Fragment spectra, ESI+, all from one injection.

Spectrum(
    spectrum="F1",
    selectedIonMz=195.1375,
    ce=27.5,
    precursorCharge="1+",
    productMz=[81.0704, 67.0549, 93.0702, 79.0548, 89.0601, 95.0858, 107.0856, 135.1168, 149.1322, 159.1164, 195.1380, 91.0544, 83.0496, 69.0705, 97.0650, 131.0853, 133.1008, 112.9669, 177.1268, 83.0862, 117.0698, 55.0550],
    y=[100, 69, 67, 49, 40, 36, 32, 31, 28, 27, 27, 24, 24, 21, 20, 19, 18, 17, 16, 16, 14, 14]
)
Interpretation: Ion formula C12H19O2+; adduct and structure open. (p = 1.00).
Peak formulas, by exact mass: m/z 195.1380 precursor | m/z 177.1268 C12H17O+ | m/z 159.1164 C12H15+ | m/z 149.1322 C11H17+ | m/z 135.1168 C10H15+ | m/z 133.1008 C10H13+ | m/z 131.0853 C10H11+ | m/z 117.0698 C9H9+ | m/z 107.0856 C8H11+ | m/z 97.0650 C6H9O+ | m/z 95.0858 C7H11+ | m/z 93.0702 C7H9+ | m/z 91.0544 C7H7+ | m/z 83.0862 C6H11+ | m/z 83.0496 C5H7O+ | m/z 81.0704 C6H9+ | m/z 79.0548 C6H7+ | m/z 69.0705 C5H9+ | m/z 67.0549 C5H7+ | m/z 55.0550 C4H7+

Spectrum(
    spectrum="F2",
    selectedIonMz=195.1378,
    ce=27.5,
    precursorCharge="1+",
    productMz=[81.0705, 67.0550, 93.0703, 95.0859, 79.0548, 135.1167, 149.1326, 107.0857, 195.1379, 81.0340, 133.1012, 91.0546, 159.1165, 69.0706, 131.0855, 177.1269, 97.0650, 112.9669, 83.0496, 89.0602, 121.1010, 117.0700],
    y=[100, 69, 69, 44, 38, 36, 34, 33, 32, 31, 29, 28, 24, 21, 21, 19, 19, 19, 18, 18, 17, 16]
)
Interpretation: Ion formula C12H19O2+; adduct and structure open. (p = 1.00).
Peak formulas, by exact mass: m/z 195.1379 precursor | m/z 177.1269 C12H17O+ | m/z 159.1165 C12H15+ | m/z 149.1326 C11H17+ | m/z 135.1167 C10H15+ | m/z 133.1012 C10H13+ | m/z 131.0855 C10H11+ | m/z 121.1010 C9H13+ | m/z 117.0700 C9H9+ | m/z 107.0857 C8H11+ | m/z 97.0650 C6H9O+ | m/z 95.0859 C7H11+ | m/z 93.0703 C7H9+ | m/z 91.0546 C7H7+ | m/z 83.0496 C5H7O+ | m/z 81.0705 C6H9+ | m/z 81.0340 C5H5O+ | m/z 79.0548 C6H7+ | m/z 69.0706 C5H9+ | m/z 67.0550 C5H7+

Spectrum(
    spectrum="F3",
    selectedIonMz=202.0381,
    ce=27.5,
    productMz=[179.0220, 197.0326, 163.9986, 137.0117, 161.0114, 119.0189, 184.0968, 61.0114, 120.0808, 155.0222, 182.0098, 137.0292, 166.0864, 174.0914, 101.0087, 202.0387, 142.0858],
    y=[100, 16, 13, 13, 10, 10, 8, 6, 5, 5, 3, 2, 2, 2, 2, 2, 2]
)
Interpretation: No confident match or formula.

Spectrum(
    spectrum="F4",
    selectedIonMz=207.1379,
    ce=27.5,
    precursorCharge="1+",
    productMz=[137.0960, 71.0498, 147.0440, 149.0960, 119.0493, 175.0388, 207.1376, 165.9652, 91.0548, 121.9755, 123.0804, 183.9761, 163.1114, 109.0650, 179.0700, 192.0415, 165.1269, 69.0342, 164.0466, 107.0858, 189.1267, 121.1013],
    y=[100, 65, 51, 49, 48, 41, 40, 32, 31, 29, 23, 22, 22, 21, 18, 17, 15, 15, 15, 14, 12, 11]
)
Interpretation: Ion formula C13H19O2+; adduct and structure open. (p = 0.99).
Peak formulas, by exact mass: m/z 207.1376 precursor | m/z 189.1267 C13H17O+ | m/z 165.1269 C11H17O+ | m/z 163.1114 C11H15O+ | m/z 149.0960 C10H13O+ | m/z 137.0960 C9H13O+ | m/z 123.0804 C8H11O+ | m/z 121.1013 C9H13+ | m/z 119.0493 C8H7O+ | m/z 109.0650 C7H9O+ | m/z 107.0858 C8H11+ | m/z 91.0548 C7H7+ | m/z 71.0498 C4H7O+ | m/z 69.0342 C4H5O+

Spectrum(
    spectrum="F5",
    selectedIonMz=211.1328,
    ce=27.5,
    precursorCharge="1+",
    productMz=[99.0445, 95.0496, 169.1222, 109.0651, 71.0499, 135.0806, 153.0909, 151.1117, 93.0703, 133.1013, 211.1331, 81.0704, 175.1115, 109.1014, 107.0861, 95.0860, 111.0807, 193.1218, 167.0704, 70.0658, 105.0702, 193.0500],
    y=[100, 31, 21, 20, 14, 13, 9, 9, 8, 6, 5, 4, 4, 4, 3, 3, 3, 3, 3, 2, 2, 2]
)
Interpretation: Ion formula C12H19O3+; adduct and structure open. (p = 1.00).
Peak formulas, by exact mass: m/z 211.1331 precursor | m/z 169.1222 C10H17O2+ | m/z 153.0909 C9H13O2+ | m/z 151.1117 C10H15O+ | m/z 135.0806 C9H11O+ | m/z 133.1013 C10H13+ | m/z 109.0651 C7H9O+ | m/z 99.0445 C5H7O2+ | m/z 95.0496 C6H7O+ | m/z 93.0703 C7H9+ | m/z 71.0499 C4H7O+

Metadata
Species named by the depositors: Oryza sativa
Instrument: Q Exactive
Project: Reference metabolome of Oryza sativa, several tissues, redundant spectra removed
